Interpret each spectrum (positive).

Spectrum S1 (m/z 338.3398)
142.1216:1[C8H16NO+] 156.1369:2[C9H18NO+] 170.1524:1[C10H20NO+] 184.1690:2[C11H22NO+] 198.1824:1 212.1992:1[C13H26NO+] 226.2085:1 247.2484:1 282.2787:1[C18H36NO+ (C4H8 lost)] 338.3398:100[C22H44NO+ (precursor)]
ID: Ion C22H44NO+, likely [M+H]+ of C22H43NO; structure open. (p = 0.91). Retention time: 486 s.

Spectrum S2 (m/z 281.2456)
83.0841:12[C6H11+] 95.0856:15[C7H11+] 97.0650:10[C6H9O+] 97.1012:23[C7H13+] 111.1164:27[C8H15+] 125.1302:16 151.1073:13 151.1505:10 153.1249:10 165.1289:15[C11H17O+] 169.1207:12[C10H17O2+] 175.1494:10 179.1411:17 183.1378:10[C11H19O2+ (C7H14 lost)] 193.1595:22[C13H21O+ (C5H12O lost)] 199.1663:12 221.2271:10[C16H29+ (C2H4O2 lost)] 245.2253:56[C18H29+ (2 H2O lost)] 246.2331:12 263.2354:100[C18H31O+ (H2O lost)] 264.2436:10 281.2464:33[C18H33O2+ (precursor)]
ID: The ion is C18H33O2+. Class: Fatty Acyls. (p = 1.00). Retention time: 442 s.

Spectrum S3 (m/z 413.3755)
91.0559:5[C7H7+] 123.1216:4 147.1186:5[C11H15+] 159.1182:11[C12H15+] 163.0993:4 173.1370:5 199.1457:8 213.1664:8 214.1628:5 231.1740:7[C16H23O+] 241.1942:13[C18H25+] 255.1898:6 256.2037:5 261.2570:5[C19H33+] 315.2907:5 395.2657:4 395.3651:58[C29H47+ (H2O lost)] 396.3646:18 397.3671:4 411.3028:6 411.3562:4 413.3790:100[C29H49O+ (precursor)]
ID: The ion is C29H49O+. (p = 0.92). Retention time: 473 s.

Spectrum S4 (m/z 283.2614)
95.0885:13 97.0660:12[C6H9O+] 97.1018:14[C7H13+] 109.0998:16[C8H13+] 111.0814:11[C7H11O+] 125.0957:21[C8H13O+] 129.0936:14 135.1152:13[C10H15+] 139.1106:19[C9H15O+] 149.1345:11 153.1270:15[C10H17O+] 163.1511:15 167.1446:16[C11H19O+] 171.1358:16 185.1516:16 191.1789:11 199.1670:10 247.2424:67[C18H31+ (2 H2O lost)] 248.2368:24 265.2532:100[C18H33O+ (H2O lost)] 266.2552:20 283.2598:35
ID: The ion is C18H35O2+. (p = 0.98). Retention time: 466 s.

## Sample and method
Species: Homo sapiens
MS platform: maXis
Run details: treatment: decomposition of donor body outdoors; clinical group: deceased; material: skin swab; extract: 80% methanol; method: reverse phase C18, positive ESI, maXis II
Data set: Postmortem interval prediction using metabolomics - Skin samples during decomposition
